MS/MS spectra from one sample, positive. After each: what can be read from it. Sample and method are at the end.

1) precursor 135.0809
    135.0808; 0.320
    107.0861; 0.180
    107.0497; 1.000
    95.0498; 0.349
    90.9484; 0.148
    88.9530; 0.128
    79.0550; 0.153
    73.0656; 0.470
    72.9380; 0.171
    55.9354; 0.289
Ion formula C9H11O+; adduct and structure open. Elutes at 8.2 min.
Assigned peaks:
  79.0550: C6H7+
  95.0498: C6H7O+
  107.0497: C7H7O+
  107.0861: C8H11+
  135.0808: C9H11O+ precursor

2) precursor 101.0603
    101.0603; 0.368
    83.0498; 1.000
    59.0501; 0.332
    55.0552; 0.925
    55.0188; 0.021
Ion C5H9O2+, likely [M+H]+ of C5H8O2; structure open. Likely class: Lactones. Elutes at 8.3 min.
Possible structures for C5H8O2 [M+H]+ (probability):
  24% 5-valerolactone, O=C1CCCCO1
  9% pent-2-enoic acid, CCC=CC(=O)O
  5% 4-ethyloxetan-2-one, CCC1CC(=O)O1
  62% other
Assigned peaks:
  55.0552: C4H7+
  59.0501: C3H7O+
  83.0498: C5H7O+
  101.0603: C5H9O2+ precursor

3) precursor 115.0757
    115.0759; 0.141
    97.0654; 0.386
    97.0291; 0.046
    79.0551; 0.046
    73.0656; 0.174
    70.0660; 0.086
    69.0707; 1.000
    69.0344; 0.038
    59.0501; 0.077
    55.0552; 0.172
Ion C6H11O2+, likely [M+H]+ of C6H10O2; structure open. Likely class: Lactones. Elutes at 8.4 min.
Assigned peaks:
  55.0552: C4H7+
  59.0501: C3H7O+
  69.0707: C5H9+
  73.0656: C4H9O+
  79.0551: C6H7+
  97.0654: C6H9O+
  115.0759: C6H11O2+ precursor

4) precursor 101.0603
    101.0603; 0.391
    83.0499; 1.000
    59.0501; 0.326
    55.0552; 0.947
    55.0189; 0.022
Ion formula C5H9O2+; adduct and structure open. Likely class: Lactones. May be an in-source fragment. Elutes at 8.5 min.
Assigned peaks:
  55.0552: C4H7+
  59.0501: C3H7O+
  83.0499: C5H7O+
  101.0603: C5H9O2+ precursor

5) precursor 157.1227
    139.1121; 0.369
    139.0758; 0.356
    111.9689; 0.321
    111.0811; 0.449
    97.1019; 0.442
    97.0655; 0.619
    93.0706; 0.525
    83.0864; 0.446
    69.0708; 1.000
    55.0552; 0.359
Ion C9H17O2+, likely [M+H]+ of C9H16O2; structure open. Likely class: Lactones. Elutes at 8.6 min.
Possible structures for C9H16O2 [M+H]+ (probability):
  5% Hept-trans-2-en-1-yl acetate, CCCCC=CCOC(C)=O
  5% hex-2-en-1-yl propanoate, CCCC=CCOC(=O)CC
  4% Delta-nonalactone, CCCCC1CCCC(=O)O1
  3% Allyl hexanoate, C=CCOC(=O)CCCCC
  83% other
Assigned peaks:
  55.0552: C4H7+
  69.0708: C5H9+
  83.0864: C6H11+
  93.0706: C7H9+
  97.0655: C6H9O+
  97.1019: C7H13+
  111.0811: C7H11O+
  139.1121: C9H15O+

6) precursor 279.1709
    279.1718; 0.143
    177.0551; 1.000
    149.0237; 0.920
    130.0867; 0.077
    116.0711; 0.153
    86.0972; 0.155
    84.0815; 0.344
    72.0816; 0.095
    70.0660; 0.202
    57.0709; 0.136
Ion C15H23N2O3+, likely [M+H]+ of C15H22N2O3; structure open. Elutes at 8.8 min.
Possible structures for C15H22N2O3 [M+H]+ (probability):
  22% Feruloylcadaverine, COc1cc(C=CC(=O)NCCCCCN)ccc1O
  78% other
Assigned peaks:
  57.0709: C4H9+
  70.0660: C4H8N+
  72.0816: C4H10N+
  84.0815: C5H10N+
  86.0972: C5H12N+
  116.0711: C5H10NO2+
  130.0867: C6H12NO2+
  149.0237: C8H5O3+
  177.0551: C10H9O3+
  279.1718: C15H23N2O3+ precursor

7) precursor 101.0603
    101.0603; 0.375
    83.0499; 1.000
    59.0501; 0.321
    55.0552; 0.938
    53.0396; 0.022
Ion formula C5H9O2+; adduct and structure open. Likely class: Lactones. May be an in-source fragment. Elutes at 8.8 min.
Assigned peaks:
  55.0552: C4H7+
  59.0501: C3H7O+
  83.0499: C5H7O+
  101.0603: C5H9O2+ precursor

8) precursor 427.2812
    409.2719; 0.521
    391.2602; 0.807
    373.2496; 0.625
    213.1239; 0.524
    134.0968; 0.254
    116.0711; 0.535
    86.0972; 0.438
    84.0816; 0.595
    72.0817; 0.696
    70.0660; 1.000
Ion C22H39N2O6+, likely [M+H]+ of C22H38N2O6; structure open. Likely class: Carboxylic acids and derivatives. Elutes at 8.8 min.
Assigned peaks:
  70.0660: C4H8N+
  72.0817: C4H10N+
  84.0816: C5H10N+
  86.0972: C5H12N+
  116.0711: C5H10NO2+
  134.0968: C9H12N+
  213.1239: C10H17N2O3+
  373.2496: C22H33N2O3+
  391.2602: C22H35N2O4+
  409.2719: C22H37N2O5+

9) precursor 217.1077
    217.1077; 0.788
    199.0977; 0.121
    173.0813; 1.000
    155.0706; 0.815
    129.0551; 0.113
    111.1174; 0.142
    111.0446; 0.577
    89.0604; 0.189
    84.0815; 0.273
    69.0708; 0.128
C10H17O5+ fits the precursor and fragments; [M+H]+ of C10H16O5. Structure not assigned. Elutes at 8.8 min.
Assigned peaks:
  69.0708: C5H9+
  89.0604: C4H9O2+
  111.0446: C6H7O2+
  111.1174: C8H15+
  129.0551: C6H9O3+
  155.0706: C8H11O3+
  173.0813: C8H13O4+
  199.0977: C10H15O4+
  217.1077: C10H17O5+ precursor

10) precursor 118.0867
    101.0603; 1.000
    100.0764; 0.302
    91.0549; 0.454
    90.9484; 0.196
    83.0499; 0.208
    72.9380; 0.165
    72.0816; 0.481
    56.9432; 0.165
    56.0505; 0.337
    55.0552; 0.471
Ion formula C5H12NO2+; adduct and structure open. Elutes at 8.9 min.
Assigned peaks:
  55.0552: C4H7+
  56.0505: C3H6N+
  72.0816: C4H10N+
  83.0499: C5H7O+
  100.0764: C5H10NO+
  101.0603: C5H9O2+

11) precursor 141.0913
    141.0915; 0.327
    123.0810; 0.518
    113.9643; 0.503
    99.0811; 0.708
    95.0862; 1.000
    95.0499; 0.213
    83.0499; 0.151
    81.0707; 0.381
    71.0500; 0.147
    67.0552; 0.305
Ion C8H13O2+, likely [M+H]+ of C8H12O2; structure open. Elutes at 8.9 min.
Assigned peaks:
  67.0552: C5H7+
  71.0500: C4H7O+
  81.0707: C6H9+
  83.0499: C5H7O+
  95.0499: C6H7O+
  95.0862: C7H11+
  99.0811: C6H11O+
  123.0810: C8H11O+
  141.0915: C8H13O2+ precursor

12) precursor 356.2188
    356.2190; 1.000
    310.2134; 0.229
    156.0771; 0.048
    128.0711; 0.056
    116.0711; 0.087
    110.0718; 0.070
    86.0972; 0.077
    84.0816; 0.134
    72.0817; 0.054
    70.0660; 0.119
Best ion formula, uncertain: C17H30N3O5+. Elutes at 8.9 min.
Assigned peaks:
  70.0660: C4H8N+
  72.0817: C4H10N+
  84.0816: C5H10N+
  86.0972: C5H12N+
  110.0718: C5H8N3+
  116.0711: C5H10NO2+
  128.0711: C6H10NO2+
  156.0771: C6H10N3O2+
  310.2134: C16H28N3O3+
  356.2190: C17H30N3O5+ precursor

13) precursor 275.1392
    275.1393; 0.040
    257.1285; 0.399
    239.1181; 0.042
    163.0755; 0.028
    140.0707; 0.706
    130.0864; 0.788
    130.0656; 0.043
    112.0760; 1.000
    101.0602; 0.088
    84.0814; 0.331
Ion C15H19N2O3+, likely [M+H]+ of C15H18N2O3; structure open. Elutes at 9.0 min.
Possible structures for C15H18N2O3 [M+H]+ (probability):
  10% O=C(O)CCCCNCC(=O)c1c[nH]c2ccccc12 (in silico)
  90% other
Assigned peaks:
  84.0814: C5H10N+
  101.0602: C5H9O2+
  112.0760: C6H10NO+
  130.0656: C9H8N+
  130.0864: C6H12NO2+
  140.0707: C7H10NO2+
  239.1181: C15H15N2O+
  257.1285: C15H17N2O2+
  275.1393: C15H19N2O3+ precursor

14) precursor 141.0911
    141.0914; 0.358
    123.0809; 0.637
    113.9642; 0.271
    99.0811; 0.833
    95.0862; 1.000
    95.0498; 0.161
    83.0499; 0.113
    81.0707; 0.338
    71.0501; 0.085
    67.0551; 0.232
Ion C8H13O2+, likely [M+H]+ of C8H12O2; structure open. Elutes at 9.2 min.
Assigned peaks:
  67.0551: C5H7+
  71.0501: C4H7O+
  81.0707: C6H9+
  83.0499: C5H7O+
  95.0498: C6H7O+
  95.0862: C7H11+
  99.0811: C6H11O+
  123.0809: C8H11O+
  141.0914: C8H13O2+ precursor

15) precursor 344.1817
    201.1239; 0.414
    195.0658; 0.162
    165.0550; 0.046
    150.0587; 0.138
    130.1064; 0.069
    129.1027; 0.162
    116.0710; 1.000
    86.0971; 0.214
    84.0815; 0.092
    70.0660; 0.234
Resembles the [M+H]+ spectrum of Valylproline (CC(C)C(N)C(=O)N1CCCC1C(=O)O, m/z 215.1390); the precursor differs by +C5H7NO3. Ion C15H26N3O6+, neutral C15H25N3O6. The scaffold is a hypothesis. Elutes at 9.2 min.
Assigned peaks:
  70.0660: C4H8N+
  84.0815: C5H10N+
  86.0971: C5H12N+
  116.0710: C5H10NO2+
  129.1027: C6H13N2O+
  201.1239: C9H17N2O3+

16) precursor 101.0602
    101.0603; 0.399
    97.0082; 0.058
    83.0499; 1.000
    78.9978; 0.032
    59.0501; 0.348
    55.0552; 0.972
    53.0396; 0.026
Ion C5H9O2+, likely [M+H]+ of C5H8O2; structure open. Likely class: Lactones. Elutes at 9.2 min.
Possible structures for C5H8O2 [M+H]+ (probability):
  47% 5-valerolactone, O=C1CCCCO1
  9% pent-2-enoic acid, CCC=CC(=O)O
  5% 4-ethyloxetan-2-one, CCC1CC(=O)O1
  39% other
Assigned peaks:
  55.0552: C4H7+
  59.0501: C3H7O+
  83.0499: C5H7O+
  101.0603: C5H9O2+ precursor

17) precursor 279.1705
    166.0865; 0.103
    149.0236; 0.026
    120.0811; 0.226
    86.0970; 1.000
Ion formula C15H23N2O3+; adduct and structure open. Likely class: Carboxylic acids and derivatives. Elutes at 9.3 min.
Assigned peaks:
  86.0970: C5H12N+
  120.0811: C8H10N+
  166.0865: C9H12NO2+

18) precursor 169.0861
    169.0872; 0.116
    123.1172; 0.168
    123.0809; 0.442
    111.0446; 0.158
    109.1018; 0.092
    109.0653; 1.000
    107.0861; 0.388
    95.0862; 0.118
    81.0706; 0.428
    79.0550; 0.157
Ion formula C9H13O3+; adduct and structure open. May be an in-source fragment. Elutes at 9.4 min.
Assigned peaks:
  79.0550: C6H7+
  81.0706: C6H9+
  95.0862: C7H11+
  107.0861: C8H11+
  109.0653: C7H9O+
  111.0446: C6H7O2+
  123.0809: C8H11O+
  169.0872: C9H13O3+ precursor

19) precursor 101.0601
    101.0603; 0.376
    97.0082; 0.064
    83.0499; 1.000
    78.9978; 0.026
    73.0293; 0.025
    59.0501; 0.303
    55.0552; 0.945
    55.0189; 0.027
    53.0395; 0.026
Ion C5H9O2+, likely [M+H]+ of C5H8O2; structure open. Likely class: Lactones. Elutes at 9.5 min.
Possible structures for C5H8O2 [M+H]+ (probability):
  47% 5-valerolactone, O=C1CCCCO1
  9% pent-2-enoic acid, CCC=CC(=O)O
  5% 4-ethyloxetan-2-one, CCC1CC(=O)O1
  39% other
Assigned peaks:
  55.0552: C4H7+
  59.0501: C3H7O+
  83.0499: C5H7O+
  101.0603: C5H9O2+ precursor

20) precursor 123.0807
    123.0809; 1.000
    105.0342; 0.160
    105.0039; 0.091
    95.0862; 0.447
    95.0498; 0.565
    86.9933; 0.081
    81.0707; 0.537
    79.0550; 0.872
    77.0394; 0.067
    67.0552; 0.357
Ion formula C8H11O+; adduct and structure open. Elutes at 9.6 min.
Assigned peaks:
  67.0552: C5H7+
  77.0394: C6H5+
  79.0550: C6H7+
  81.0707: C6H9+
  95.0498: C6H7O+
  95.0862: C7H11+
  123.0809: C8H11O+ precursor

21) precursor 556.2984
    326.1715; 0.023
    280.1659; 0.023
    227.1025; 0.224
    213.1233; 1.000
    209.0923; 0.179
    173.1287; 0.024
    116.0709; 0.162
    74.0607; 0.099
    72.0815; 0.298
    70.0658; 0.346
Ion formula C25H42N5O9+; adduct and structure open. Likely class: Polypeptides. Elutes at 9.6 min.
Assigned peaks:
  70.0658: C4H8N+
  72.0815: C4H10N+
  74.0607: C3H8NO+
  116.0709: C5H10NO2+
  209.0923: C10H13N2O3+
  227.1025: C8H13N5O3+•

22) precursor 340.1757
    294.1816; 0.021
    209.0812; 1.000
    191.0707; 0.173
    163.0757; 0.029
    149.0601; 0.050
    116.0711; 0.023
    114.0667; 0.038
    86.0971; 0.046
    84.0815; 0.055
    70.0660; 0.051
Ion formula C17H26NO6+; adduct and structure open. Elutes at 9.6 min.
Assigned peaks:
  70.0660: C4H8N+
  84.0815: C5H10N+
  86.0971: C5H12N+
  149.0601: C9H9O2+
  191.0707: C11H11O3+
  209.0812: C11H13O4+

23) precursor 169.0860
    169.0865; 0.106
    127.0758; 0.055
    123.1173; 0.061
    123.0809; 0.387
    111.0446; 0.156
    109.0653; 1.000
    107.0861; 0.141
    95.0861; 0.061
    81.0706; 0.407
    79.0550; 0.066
Ion formula C9H13O3+; adduct and structure open. May be an in-source fragment. Elutes at 9.6 min.
Assigned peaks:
  79.0550: C6H7+
  81.0706: C6H9+
  95.0861: C7H11+
  107.0861: C8H11+
  109.0653: C7H9O+
  111.0446: C6H7O2+
  123.0809: C8H11O+
  127.0758: C7H11O2+
  169.0865: C9H13O3+ precursor

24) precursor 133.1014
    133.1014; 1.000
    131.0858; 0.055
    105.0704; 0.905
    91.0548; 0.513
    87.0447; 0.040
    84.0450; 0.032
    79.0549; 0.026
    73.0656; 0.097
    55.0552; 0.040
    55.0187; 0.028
Ion formula C10H13+; adduct and structure open. Elutes at 9.7 min.
Assigned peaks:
  55.0552: C4H7+
  91.0548: C7H7+
  105.0704: C8H9+
  133.1014: C10H13+ precursor

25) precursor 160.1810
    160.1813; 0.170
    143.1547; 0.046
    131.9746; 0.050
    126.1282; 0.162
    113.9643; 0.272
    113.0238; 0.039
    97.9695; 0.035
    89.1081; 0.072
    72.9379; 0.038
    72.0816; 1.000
Ion formula C8H22N3+; adduct and structure open. Likely class: Organonitrogen compounds. Elutes at 9.7 min.
Assigned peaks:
  72.0816: C4H10N+
  89.1081: C4H13N2+
  143.1547: C8H19N2+
  160.1813: C8H22N3+ precursor

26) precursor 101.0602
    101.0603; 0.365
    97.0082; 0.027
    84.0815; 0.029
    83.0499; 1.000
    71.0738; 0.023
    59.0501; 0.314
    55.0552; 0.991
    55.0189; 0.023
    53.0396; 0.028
Ion C5H9O2+, likely [M+H]+ of C5H8O2; structure open. Likely class: Lactones. Elutes at 9.8 min.
Possible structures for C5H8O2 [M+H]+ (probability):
  47% 5-valerolactone, O=C1CCCCO1
  9% pent-2-enoic acid, CCC=CC(=O)O
  5% 4-ethyloxetan-2-one, CCC1CC(=O)O1
  39% other
Assigned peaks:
  55.0552: C4H7+
  59.0501: C3H7O+
  83.0499: C5H7O+
  101.0603: C5H9O2+ precursor

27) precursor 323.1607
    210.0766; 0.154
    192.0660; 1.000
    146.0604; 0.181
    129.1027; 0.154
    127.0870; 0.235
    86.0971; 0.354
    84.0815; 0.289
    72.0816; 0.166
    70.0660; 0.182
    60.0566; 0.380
Ion C16H23N2O5+, likely [M+H]+ of C16H22N2O5; structure open. Elutes at 9.8 min.
Assigned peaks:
  70.0660: C4H8N+
  72.0816: C4H10N+
  84.0815: C5H10N+
  86.0971: C5H12N+
  127.0870: C6H11N2O+
  129.1027: C6H13N2O+
  146.0604: C9H8NO+
  192.0660: C10H10NO3+
  210.0766: C10H12NO4+

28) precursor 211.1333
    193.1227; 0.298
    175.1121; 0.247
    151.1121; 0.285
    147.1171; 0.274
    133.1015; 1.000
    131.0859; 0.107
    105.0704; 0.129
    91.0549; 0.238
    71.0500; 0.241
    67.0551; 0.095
Neutral formula C12H18O3 ([M+H]+); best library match Jasmonic acid, SMILES CCC=CCC1C(=O)CCC1CC(=O)O. Class: Lipids and lipid-like molecules / Fatty Acyls. Elutes at 9.8 min.
Assigned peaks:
  67.0551: C5H7+
  71.0500: C4H7O+
  91.0549: C7H7+
  105.0704: C8H9+
  131.0859: C10H11+
  133.1015: C10H13+
  147.1171: C11H15+
  151.1121: C10H15O+ from *C1CCC(=O)C1CC=CCC
  175.1121: C12H15O+
  193.1227: C12H17O2+

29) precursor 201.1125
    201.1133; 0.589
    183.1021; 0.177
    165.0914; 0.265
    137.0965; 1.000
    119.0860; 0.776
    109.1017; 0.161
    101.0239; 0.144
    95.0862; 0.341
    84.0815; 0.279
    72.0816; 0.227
Level 4: C10H17O4+. Elutes at 9.8 min.
Assigned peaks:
  95.0862: C7H11+
  101.0239: C4H5O3+
  109.1017: C8H13+
  119.0860: C9H11+
  137.0965: C9H13O+
  165.0914: C10H13O2+
  183.1021: C10H15O3+
  201.1133: C10H17O4+ precursor

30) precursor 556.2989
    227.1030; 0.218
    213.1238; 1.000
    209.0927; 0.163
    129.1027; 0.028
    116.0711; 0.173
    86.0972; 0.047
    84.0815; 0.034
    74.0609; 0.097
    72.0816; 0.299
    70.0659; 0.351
Ion formula C25H42N5O9+; adduct and structure open. Likely class: Polypeptides. Elutes at 9.8 min.
Assigned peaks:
  70.0659: C4H8N+
  72.0816: C4H10N+
  74.0609: C3H8NO+
  86.0972: C5H12N+
  116.0711: C5H10NO2+
  209.0927: C10H13N2O3+
  213.1238: C10H17N2O3+
  227.1030: C10H15N2O4+

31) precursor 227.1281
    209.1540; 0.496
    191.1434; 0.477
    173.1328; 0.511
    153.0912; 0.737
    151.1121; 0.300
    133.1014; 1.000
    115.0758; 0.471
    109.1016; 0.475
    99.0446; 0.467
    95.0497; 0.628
Ion C12H19O4+, likely [M+H]+ of C12H18O4; structure open. Elutes at 9.8 min.
Assigned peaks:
  95.0497: C6H7O+
  99.0446: C5H7O2+
  109.1016: C8H13+
  115.0758: C6H11O2+
  133.1014: C10H13+
  151.1121: C10H15O+
  153.0912: C9H13O2+

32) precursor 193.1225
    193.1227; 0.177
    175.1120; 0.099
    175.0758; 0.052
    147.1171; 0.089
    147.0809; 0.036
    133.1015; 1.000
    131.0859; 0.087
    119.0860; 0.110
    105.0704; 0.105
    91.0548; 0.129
Ion formula C12H17O2+; adduct and structure open. Elutes at 9.9 min.
Assigned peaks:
  91.0548: C7H7+
  105.0704: C8H9+
  119.0860: C9H11+
  131.0859: C10H11+
  133.1015: C10H13+
  147.1171: C11H15+
  175.1120: C12H15O+
  193.1227: C12H17O2+ precursor

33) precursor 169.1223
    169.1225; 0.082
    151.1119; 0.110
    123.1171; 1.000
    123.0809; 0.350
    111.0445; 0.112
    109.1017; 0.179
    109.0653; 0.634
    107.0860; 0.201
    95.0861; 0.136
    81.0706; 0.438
Ion formula C10H17O2+; adduct and structure open. Elutes at 9.9 min.
Assigned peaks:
  81.0706: C6H9+
  95.0861: C7H11+
  107.0860: C8H11+
  109.0653: C7H9O+
  109.1017: C8H13+
  111.0445: C6H7O2+
  123.0809: C8H11O+
  123.1171: C9H15+
  151.1119: C10H15O+
  169.1225: C10H17O2+ precursor

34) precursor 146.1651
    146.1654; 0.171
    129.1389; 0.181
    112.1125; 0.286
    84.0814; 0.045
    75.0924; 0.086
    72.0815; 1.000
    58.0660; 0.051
spermidine, C7H19N3, [M+H]+, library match (level 2). SMILES NCCCCNCCCN. Class: Organonitrogen compounds. Elutes at 9.9 min.
Assigned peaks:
  58.0660: C3H8N+
  72.0815: C4H10N+ from *CCCCN
  75.0924: C3H11N2+
  129.1389: C7H17N2+
  146.1654: C7H20N3+ precursor

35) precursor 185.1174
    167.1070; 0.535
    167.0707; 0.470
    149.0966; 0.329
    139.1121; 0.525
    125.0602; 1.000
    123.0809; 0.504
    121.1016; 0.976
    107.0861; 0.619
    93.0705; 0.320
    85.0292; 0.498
Level 4: C10H17O3+. Elutes at 9.9 min.
Assigned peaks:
  85.0292: C4H5O2+
  93.0705: C7H9+
  107.0861: C8H11+
  121.1016: C9H13+
  123.0809: C8H11O+
  125.0602: C7H9O2+
  139.1121: C9H15O+
  149.0966: C10H13O+
  167.1070: C10H15O2+

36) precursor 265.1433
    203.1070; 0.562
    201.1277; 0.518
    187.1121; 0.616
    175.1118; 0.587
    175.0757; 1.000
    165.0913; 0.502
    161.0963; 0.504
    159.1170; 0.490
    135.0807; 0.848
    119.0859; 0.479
Ion formula C15H21O4+; adduct and structure open. Elutes at 9.9 min.
Assigned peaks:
  119.0859: C9H11+
  135.0807: C9H11O+
  159.1170: C12H15+
  161.0963: C11H13O+
  165.0913: C10H13O2+
  175.0757: C11H11O2+
  175.1118: C12H15O+
  187.1121: C13H15O+
  201.1277: C14H17O+
  203.1070: C13H15O2+

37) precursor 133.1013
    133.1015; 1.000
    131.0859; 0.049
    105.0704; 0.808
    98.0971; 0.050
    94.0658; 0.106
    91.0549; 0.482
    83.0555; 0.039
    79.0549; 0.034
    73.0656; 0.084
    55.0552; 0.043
Ion formula C10H13+; adduct and structure open. Elutes at 10.0 min.
Assigned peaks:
  55.0552: C4H7+
  79.0549: C6H7+
  91.0549: C7H7+
  105.0704: C8H9+
  133.1015: C10H13+ precursor

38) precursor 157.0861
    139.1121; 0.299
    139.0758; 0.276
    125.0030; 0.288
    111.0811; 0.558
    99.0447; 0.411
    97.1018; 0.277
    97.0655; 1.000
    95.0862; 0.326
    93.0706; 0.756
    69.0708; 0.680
Ion formula C8H13O3+; adduct and structure open. Elutes at 10.0 min.
Assigned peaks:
  69.0708: C5H9+
  93.0706: C7H9+
  95.0862: C7H11+
  97.0655: C6H9O+
  99.0447: C5H7O2+
  111.0811: C7H11O+
  139.0758: C8H11O2+

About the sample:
Species: Mus musculus
Acquired on: Q-Exactive
Preparation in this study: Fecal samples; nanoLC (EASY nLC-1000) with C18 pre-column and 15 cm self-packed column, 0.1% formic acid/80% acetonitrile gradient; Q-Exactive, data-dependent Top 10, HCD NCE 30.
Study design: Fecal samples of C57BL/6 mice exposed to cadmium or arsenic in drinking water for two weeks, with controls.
Run details: medium: drinking water; material: feces; time: 2 weeks exposure; method: nanoLC Q-Exactive positive DDA; strain: C57BL/6
Title: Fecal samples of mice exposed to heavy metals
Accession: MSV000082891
